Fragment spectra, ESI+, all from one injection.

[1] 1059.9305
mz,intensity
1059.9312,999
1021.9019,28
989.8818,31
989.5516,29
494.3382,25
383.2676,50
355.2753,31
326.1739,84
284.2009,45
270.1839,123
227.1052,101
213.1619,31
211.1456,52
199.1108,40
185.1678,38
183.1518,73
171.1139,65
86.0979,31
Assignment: Unassigned. Elutes at 5.4 min.

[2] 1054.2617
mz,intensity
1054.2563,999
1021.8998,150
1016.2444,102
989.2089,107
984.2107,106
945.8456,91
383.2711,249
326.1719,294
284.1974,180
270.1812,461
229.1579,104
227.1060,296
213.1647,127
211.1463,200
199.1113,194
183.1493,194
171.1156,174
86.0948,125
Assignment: No annotation. Elutes at 5.4 min.

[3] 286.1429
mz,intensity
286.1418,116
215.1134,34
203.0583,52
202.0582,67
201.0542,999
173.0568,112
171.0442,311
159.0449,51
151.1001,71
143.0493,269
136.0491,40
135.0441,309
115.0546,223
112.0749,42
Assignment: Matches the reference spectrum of Piperine. Formula C17H19NO3, ion [M+H]+, structure O=C(C=CC=Cc1ccc2c(c1)OCO2)N1CCCCC1. Isomers are not excluded. Elutes at 6.1 min.
Fragment ions: 286.1418 C17H20NO3+ (precursor) | 201.0542 C12H9O3+ (loss of C5H11N) | 171.0442 C11H7O2+ | 159.0449 C10H7O2+ | 143.0493 C10H7O+ | 135.0441 C8H7O2+ | 115.0546 C9H7+ | 112.0749 C6H10NO+

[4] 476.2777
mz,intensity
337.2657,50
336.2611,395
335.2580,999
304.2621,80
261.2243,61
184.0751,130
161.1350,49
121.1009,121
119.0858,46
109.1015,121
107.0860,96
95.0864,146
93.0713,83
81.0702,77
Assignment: Ion formula C23H43NO7P+; adduct and structure open. Estimated probability 1.00. Elutes at 6.4 min.
Fragment ions: 335.2580 C21H35O3+ | 184.0751 C12H10NO+ | 121.1009 C9H13+ | 119.0858 C9H11+ | 109.1015 C8H13+ | 107.0860 C8H11+ | 95.0864 C7H11+ | 81.0702 C6H9+

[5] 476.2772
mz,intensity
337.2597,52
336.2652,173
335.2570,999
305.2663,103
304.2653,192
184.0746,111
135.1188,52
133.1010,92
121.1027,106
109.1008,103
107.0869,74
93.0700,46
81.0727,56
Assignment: Ion formula C23H43NO7P+; adduct and structure open. Likely class: Glycerophospholipids. Estimated probability 1.00. Elutes at 6.5 min.
Fragment ions: 336.2652 C17H39NO3P+ | 335.2570 C21H35O3+ | 133.1010 C10H13+ | 109.1008 C8H13+ | 93.0700 C7H9+

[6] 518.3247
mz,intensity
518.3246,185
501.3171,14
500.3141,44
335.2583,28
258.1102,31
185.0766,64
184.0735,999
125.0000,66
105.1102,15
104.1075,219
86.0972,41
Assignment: [M+H]+ of LPC 18:3, C26H48NO7P (rule-based lipid annotation). The chain is known only by its carbons and double bonds. Elutes at 6.5 min.
Fragment ions: 518.3246 C26H49NO7P+ (precursor) | 500.3141 C26H47NO6P+ (loss of H2O) | 184.0735 C5H15NO4P+ | 125.0000 C2H6O4P+ | 104.1075 C5H14NO+ | 86.0972 C5H12N+

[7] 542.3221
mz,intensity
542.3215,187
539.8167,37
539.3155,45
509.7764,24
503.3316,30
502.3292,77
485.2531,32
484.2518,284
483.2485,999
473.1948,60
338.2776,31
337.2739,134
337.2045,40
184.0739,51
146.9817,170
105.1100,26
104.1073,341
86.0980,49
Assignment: C26H50NNaO7P+; most likely C26H50NO7P as [M+Na]+. No structure assigned. Estimated probability 0.99. Elutes at 6.8 min.
Fragment ions: 483.2485 C23H41NaO7P+ (loss of C3H9N) | 337.2739 C21H37O3+ | 146.9817 C2H5NaO4P+ | 104.1073 C5H14NO+

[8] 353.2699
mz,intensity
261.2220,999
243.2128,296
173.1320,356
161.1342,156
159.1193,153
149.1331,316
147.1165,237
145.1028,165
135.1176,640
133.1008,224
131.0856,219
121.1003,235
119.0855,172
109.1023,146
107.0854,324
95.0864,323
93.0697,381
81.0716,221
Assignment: [M+H]+ of MG 18:3, C21H36O4. Estimated probability 0.92. Elutes at 6.9 min.
Fragment ions: 261.2220 C18H29O+ (loss of C3H8O3) | 173.1320 C13H17+ | 149.1331 C11H17+ | 147.1165 C11H15+ | 135.1176 C10H15+ | 133.1008 C10H13+ | 131.0856 C10H11+ | 119.0855 C9H11+ | 109.1023 C8H13+ | 107.0854 C8H11+ | 95.0864 C7H11+ | 93.0697 C7H9+

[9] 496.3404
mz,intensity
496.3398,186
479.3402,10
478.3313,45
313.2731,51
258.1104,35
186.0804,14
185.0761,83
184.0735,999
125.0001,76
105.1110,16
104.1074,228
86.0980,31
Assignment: Fragments are those of a lysophosphatidylcholine. Mass fits LPC 16:0, C24H50NO7P, as [M+H]+. Branching and the place of the chain on the backbone are not determined. Elutes at 7.0 min.
Fragment ions: 496.3398 C24H51NO7P+ (precursor) | 478.3313 C24H49NO6P+ (loss of H2O) | 313.2731 C19H37O3+ | 184.0735 C5H15NO4P+ | 125.0001 C2H6O4P+ | 104.1074 C5H14NO+

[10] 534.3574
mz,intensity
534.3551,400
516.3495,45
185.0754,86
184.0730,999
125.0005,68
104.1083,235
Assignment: lysophosphatidylcholine; LPC 19:2; C27H52NO7P; [M+H]+. The chain is known only by its carbons and double bonds. Elutes at 7.1 min.
Fragment ions: 534.3551 C27H53NO7P+ (precursor) | 184.0730 C5H15NO4P+ | 125.0005 C2H6O4P+

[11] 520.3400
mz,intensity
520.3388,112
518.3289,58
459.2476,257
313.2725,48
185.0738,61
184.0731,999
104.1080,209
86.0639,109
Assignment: Lipid: LPC 18:2 (C26H50NO7P, [M+H]+). The chain is known only by its carbons and double bonds. Elutes at 7.1 min.
Fragment ions: 520.3388 C26H51NO7P+ (precursor) | 184.0731 C5H15NO4P+ | 104.1080 C5H14NO+

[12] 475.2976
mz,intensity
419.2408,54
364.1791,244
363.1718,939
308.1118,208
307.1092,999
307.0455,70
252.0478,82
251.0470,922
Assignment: C28H44O4P+; most likely C28H43O4P as [M+H]+. No structure assigned. Likely class: Organic phosphoric acids and derivatives. Estimated probability 0.90. Elutes at 8.4 min.
Candidates for C28H43O4P [M+H]+, with the chance of each: bis(2,4-ditert-butylphenyl) hydrogen phosphate, CC(C)(C)c1ccc(OP(=O)(O)Oc2ccc(C(C)(C)C)cc2C(C)(C)C)c(C(C)(C)C)c1: 0.30 | bis(2,6-ditert-butylphenyl) hydrogen phosphate, CC(C)(C)c1cccc(C(C)(C)C)c1OP(=O)(O)Oc1c(C(C)(C)C)cccc1C(C)(C)C: 0.07 | CC(C)(C)CC(C)(C)c1ccc(OP(=O)(O)Oc2ccc(C(C)(C)CC(C)(C)C)cc2)cc1: 0.04 | bis(3,5-ditert-butylphenyl) hydrogen phosphate, CC(C)(C)c1cc(OP(=O)(O)Oc2cc(C(C)(C)C)cc(C(C)(C)C)c2)cc(C(C)(C)C)c1: 0.03 | other: 0.56
Fragment ions: 364.1791 C20H29O4P+• | 363.1718 C20H28O4P+ | 307.1092 C16H20O4P+ | 251.0470 C12H12O4P+

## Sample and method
Source given for the study: food metagenome
Mass spectrometer: maXis
Preparation in this study: Standard ethanol extraction; C18 reversed-phase UHPLC; Bruker maXis Impact Q-TOF, positive polarity LC-MS/MS.
Method: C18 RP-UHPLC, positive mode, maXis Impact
Extract: ethanol
Material: plant
Study: GFOP - Food - Plate12 fruit vegetable
